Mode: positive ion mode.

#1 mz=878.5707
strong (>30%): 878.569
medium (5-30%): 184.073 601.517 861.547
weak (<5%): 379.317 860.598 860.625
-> Ion formula C45H85NO13P+; adduct and structure open. Likely class: Glycerophospholipids. (p = 0.95). Retention time: 5.6 min.
Fragment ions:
- 184.073 C5H15NO4P+
- 601.517 C39H69O4+
- 861.547 C45H82O13P+ (loss of NH3)
- 878.569 C45H85NO13P+ (precursor)

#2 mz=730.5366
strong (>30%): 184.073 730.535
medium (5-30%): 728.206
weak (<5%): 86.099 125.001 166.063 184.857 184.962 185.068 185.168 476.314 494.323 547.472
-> Lipid: PC 32:2 (C40H76NO8P, [M+H]+). Retention time: 5.6 min.
Fragment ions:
- 125.001 C2H6O4P+
- 184.073 C5H15NO4P+
- 476.314 C24H47NO6P+
- 494.323 C24H49NO7P+
- 730.535 C40H77NO8P+ (precursor)

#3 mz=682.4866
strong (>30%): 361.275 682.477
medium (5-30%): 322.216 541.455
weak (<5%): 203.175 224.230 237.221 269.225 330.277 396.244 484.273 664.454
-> Unknown. Retention time: 5.7 min.

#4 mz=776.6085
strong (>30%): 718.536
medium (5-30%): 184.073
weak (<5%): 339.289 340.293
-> Lipid PC 35:0 (C43H86NO8P, [M+H]+); chains and positions are not fixed. (p = 0.96). Retention time: 5.8 min.
Fragment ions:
- 184.073 C5H15NO4P+
- 718.536 C39H77NO8P+ (loss of C4H10)

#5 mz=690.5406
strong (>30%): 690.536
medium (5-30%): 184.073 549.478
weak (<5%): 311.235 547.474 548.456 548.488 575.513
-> Lipid: PC O-30:1 (C38H76NO7P, [M+H]+). Retention time: 5.8 min.
Fragment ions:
- 184.073 C5H15NO4P+
- 547.474 C35H63O4+
- 690.536 C38H77NO7P+ (precursor)

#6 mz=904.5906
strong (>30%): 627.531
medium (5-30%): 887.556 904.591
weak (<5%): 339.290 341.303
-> C47H87NO13P+; most likely C47H83O13P as [M+NH4]+. No structure assigned. Likely class: Glycerophospholipids. (p = 0.99). Retention time: 5.9 min.
Fragment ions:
- 627.531 C41H71O4+
- 904.591 C47H87NO13P+ (precursor)

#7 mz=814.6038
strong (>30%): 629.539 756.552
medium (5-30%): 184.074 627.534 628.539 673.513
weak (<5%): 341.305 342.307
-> Unknown. Retention time: 6.0 min.

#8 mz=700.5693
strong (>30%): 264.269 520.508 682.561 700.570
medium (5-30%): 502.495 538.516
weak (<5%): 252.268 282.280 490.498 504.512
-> Fragments are those of a hexosylceramide. Mass fits HexCer 18:1;O2/16:0, C40H77NO8, as [M+H]+. Retention time: 6.2 min.
Fragment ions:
- 264.269 C18H34N+
- 282.280 C18H36NO+
- 502.495 C34H64NO+
- 520.508 C34H66NO2+
- 538.516 C34H68NO3+
- 682.561 C40H76NO7+ (loss of H2O)
- 700.570 C40H78NO8+ (precursor)

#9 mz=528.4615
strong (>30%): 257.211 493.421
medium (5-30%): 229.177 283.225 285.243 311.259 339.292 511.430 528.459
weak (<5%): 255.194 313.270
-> Lipid: DG 12:0_16:1 (C31H58O5, [M+NH4]+). Retention time: 6.3 min.
Fragment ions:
- 257.211 C15H29O3+
- 283.225 C17H31O3+
- 285.243 C17H33O3+
- 311.259 C19H35O3+
- 528.459 C31H62NO5+ (precursor)

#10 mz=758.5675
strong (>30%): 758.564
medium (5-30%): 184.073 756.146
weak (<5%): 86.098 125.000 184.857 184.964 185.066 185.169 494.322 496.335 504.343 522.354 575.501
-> Level 3: PC 34:2 | C42H80NO8P | [M+H]+. Sum composition; the individual chains are not resolved. Retention time: 6.3 min.
Fragment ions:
- 125.000 C2H6O4P+
- 184.073 C5H15NO4P+
- 494.322 C24H49NO7P+
- 522.354 C26H53NO7P+
- 758.564 C42H81NO8P+ (precursor)

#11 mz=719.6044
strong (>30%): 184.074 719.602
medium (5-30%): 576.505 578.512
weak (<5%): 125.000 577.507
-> Lipid: SM 35:0;O2 (C40H83N2O6P, [M+H]+). Retention time: 6.3 min.
Fragment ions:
- 184.074 C5H15NO4P+
- 719.602 C40H84N2O6P+ (precursor)

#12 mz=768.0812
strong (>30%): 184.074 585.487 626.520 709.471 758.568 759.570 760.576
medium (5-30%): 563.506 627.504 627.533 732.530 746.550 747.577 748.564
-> Unknown. Retention time: 6.3 min.

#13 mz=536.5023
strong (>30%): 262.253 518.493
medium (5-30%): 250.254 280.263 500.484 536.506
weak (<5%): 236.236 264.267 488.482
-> C34H66NO3+; most likely C34H65NO3 as [M+H]+. No structure assigned. Likely class: Sphingolipids. (p = 1.00). Retention time: 6.3 min.
Fragment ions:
- 250.254 C17H32N+
- 262.253 C18H32N+
- 280.263 C18H34NO+
- 500.484 C34H62NO+ (loss of 2 H2O)
- 518.493 C34H64NO2+ (loss of H2O)
- 536.506 C34H66NO3+ (precursor)

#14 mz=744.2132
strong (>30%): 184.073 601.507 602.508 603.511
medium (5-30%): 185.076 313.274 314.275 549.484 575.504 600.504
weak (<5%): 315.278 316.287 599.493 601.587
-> No confident match or formula. Retention time: 6.4 min.

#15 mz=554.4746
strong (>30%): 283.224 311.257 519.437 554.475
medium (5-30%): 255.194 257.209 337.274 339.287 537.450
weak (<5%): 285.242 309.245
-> Lipid: DG 14:1_16:1 (C33H60O5, [M+NH4]+). Retention time: 6.4 min.
Fragment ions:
- 255.194 C15H27O3+
- 311.257 C19H35O3+
- 337.274 C21H37O3+
- 537.450 C33H61O5+ (loss of NH3)
- 554.475 C33H64NO5+ (precursor)

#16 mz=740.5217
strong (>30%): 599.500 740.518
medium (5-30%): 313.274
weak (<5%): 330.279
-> Fragments are those of a phosphatidylethanolamine. Mass fits PE 36:4, C41H74NO8P, as [M+H]+. Retention time: 6.4 min.
Fragment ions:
- 313.274 C19H37O3+
- 599.500 C39H67O4+
- 740.518 C41H75NO8P+ (precursor)

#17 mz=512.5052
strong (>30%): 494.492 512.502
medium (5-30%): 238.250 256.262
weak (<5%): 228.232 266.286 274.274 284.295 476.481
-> Lipid Cer 32:0;O2 (C32H65NO3, [M+H]+); chains and positions are not fixed. (p = 0.97). Retention time: 6.4 min.
Fragment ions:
- 256.262 C16H34NO+
- 476.481 C32H62NO+ (loss of 2 H2O)
- 494.492 C32H64NO2+ (loss of H2O)
- 512.502 C32H66NO3+ (precursor)

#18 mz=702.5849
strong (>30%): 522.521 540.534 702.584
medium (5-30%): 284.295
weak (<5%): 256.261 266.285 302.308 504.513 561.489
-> Level 3: C40H79NO8 | [M+H]+ | HexCer 34:0;O2 or isomer. Class: hexosylceramide. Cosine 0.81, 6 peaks. Retention time: 6.4 min.
Fragment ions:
- 266.285 C18H36N+
- 284.295 C18H38NO+
- 504.513 C34H66NO+
- 522.521 C34H68NO2+
- 540.534 C34H70NO3+
- 702.584 C40H80NO8+ (precursor)

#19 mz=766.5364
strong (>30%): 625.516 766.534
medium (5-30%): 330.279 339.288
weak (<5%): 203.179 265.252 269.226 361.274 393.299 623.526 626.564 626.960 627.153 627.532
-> Lipid: PE 38:5 (C43H76NO8P, [M+H]+). Retention time: 6.5 min.
Fragment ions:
- 330.279 C22H36NO+
- 339.288 C21H39O3+
- 766.534 C43H77NO8P+ (precursor)

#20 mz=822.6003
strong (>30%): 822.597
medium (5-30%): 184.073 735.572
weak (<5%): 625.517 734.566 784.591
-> Ion formula C47H85NO8P+; adduct and structure open. Likely class: Glycerophospholipids. (p = 0.91). Retention time: 6.5 min.
Fragment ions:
- 184.073 C5H15NO4P+
- 822.597 C47H85NO8P+ (precursor)

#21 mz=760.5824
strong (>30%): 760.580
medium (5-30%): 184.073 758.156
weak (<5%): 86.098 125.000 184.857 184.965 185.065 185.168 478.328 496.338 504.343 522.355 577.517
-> Lipid: PC 34:1 (C42H82NO8P, [M+H]+). Retention time: 6.6 min.
Fragment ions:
- 125.000 C2H6O4P+
- 184.073 C5H15NO4P+
- 496.338 C24H51NO7P+
- 504.343 C26H51NO6P+
- 522.355 C26H53NO7P+
- 577.517 C37H69O4+
- 760.580 C42H83NO8P+ (precursor)

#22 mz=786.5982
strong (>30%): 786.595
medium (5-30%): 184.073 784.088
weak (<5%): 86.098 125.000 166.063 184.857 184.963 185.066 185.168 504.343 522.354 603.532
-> [M+H]+ of PC 36:2, C44H84NO8P (rule-based lipid annotation). Retention time: 6.7 min.
Fragment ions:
- 125.000 C2H6O4P+
- 184.073 C5H15NO4P+
- 504.343 C26H51NO6P+
- 522.354 C26H53NO7P+
- 786.595 C44H85NO8P+ (precursor)

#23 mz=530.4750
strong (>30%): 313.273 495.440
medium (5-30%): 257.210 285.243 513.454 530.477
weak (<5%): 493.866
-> [M+NH4]+ of DG 28:0, C31H60O5 (rule-based lipid annotation). Retention time: 6.8 min.
Fragment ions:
- 257.210 C15H29O3+
- 285.243 C17H33O3+
- 313.273 C19H37O3+
- 495.440 C31H59O4+ (loss of H2O + NH3)
- 513.454 C31H61O5+ (loss of NH3)
- 530.477 C31H64NO5+ (precursor)

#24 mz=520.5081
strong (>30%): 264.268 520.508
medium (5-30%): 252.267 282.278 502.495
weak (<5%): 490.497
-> Ion formula C34H66NO2+; adduct and structure open. Likely class: Sphingolipids. (p = 1.00). Retention time: 6.8 min.
Fragment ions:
- 252.267 C17H34N+
- 264.268 C18H34N+
- 282.278 C18H36NO+
- 502.495 C34H64NO+ (loss of H2O)
- 520.508 C34H66NO2+ (precursor)

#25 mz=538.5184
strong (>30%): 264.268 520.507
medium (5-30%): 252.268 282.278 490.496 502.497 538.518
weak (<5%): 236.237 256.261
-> Lipid: Cer 18:1;O2/16:0 (C34H67NO3, [M+H]+). Double-bond positions are not determined. Retention time: 6.8 min.
Fragment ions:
- 252.268 C17H34N+
- 264.268 C18H34N+
- 282.278 C18H36NO+
- 490.496 C33H64NO+ (loss of CH4O2)
- 502.497 C34H64NO+ (loss of 2 H2O)
- 520.507 C34H66NO2+ (loss of H2O)
- 538.518 C34H68NO3+ (precursor)

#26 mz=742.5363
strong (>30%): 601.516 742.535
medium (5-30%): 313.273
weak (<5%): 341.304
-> Ion formula C41H77NO8P+; adduct and structure open. Likely class: Glycerophospholipids. (p = 1.00). Retention time: 6.8 min.
Fragment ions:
- 313.273 C19H37O3+
- 601.516 C39H69O4+
- 742.535 C41H77NO8P+ (precursor)

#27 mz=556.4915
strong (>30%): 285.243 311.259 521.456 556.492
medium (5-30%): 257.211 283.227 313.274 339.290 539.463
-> Level 3: DG 30:1 | C33H62O5 | [M+NH4]+. Retention time: 6.9 min.
Fragment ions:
- 257.211 C15H29O3+
- 283.227 C17H31O3+
- 285.243 C17H33O3+
- 311.259 C19H35O3+
- 313.274 C19H37O3+
- 339.290 C21H39O3+
- 521.456 C33H61O4+ (loss of H2O + NH3)
- 556.492 C33H66NO5+ (precursor)

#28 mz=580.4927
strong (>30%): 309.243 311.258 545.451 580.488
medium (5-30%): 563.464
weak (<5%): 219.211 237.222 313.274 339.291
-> [M+NH4]+ of DG 16:1_16:2, C35H62O5 (rule-based lipid annotation). Retention time: 6.9 min.
Fragment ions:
- 309.243 C19H33O3+
- 311.258 C19H35O3+
- 563.464 C35H63O5+ (loss of NH3)
- 580.488 C35H66NO5+ (precursor)

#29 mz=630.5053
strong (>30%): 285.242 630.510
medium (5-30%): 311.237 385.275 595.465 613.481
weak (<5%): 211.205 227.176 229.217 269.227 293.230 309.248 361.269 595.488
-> C39H68NO5+; most likely C39H64O5 as [M+NH4]+. No structure assigned. Likely class: Glycerolipids. (p = 0.95). Retention time: 6.9 min.
Fragment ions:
- 285.242 C17H33O3+
- 311.237 C22H31O+
- 385.275 C25H37O3+
- 613.481 C39H65O5+ (loss of NH3)
- 630.510 C39H68NO5+ (precursor)

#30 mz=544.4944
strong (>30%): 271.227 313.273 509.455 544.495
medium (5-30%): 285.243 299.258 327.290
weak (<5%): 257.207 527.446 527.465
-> diacylglycerol; DG 29:0; C32H62O5; [M+NH4]+. Retention time: 6.9 min.
Fragment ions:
- 271.227 C16H31O3+
- 285.243 C17H33O3+
- 299.258 C18H35O3+
- 313.273 C19H37O3+
- 327.290 C20H39O3+
- 509.455 C32H61O4+ (loss of H2O + NH3)
- 527.465 C32H63O5+ (loss of NH3)
- 544.495 C32H66NO5+ (precursor)

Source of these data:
Organism: Homo sapiens
Strain: HuH-7_Lok
Method: positive mode QTOF
Medium: delipidated serum DMEM
Material: cells
Dose: 200 uM
Treatment: BSA-oleic acid
Time: 24 hours
Genotype: TM6SF2 wild type overexpression
Dataset: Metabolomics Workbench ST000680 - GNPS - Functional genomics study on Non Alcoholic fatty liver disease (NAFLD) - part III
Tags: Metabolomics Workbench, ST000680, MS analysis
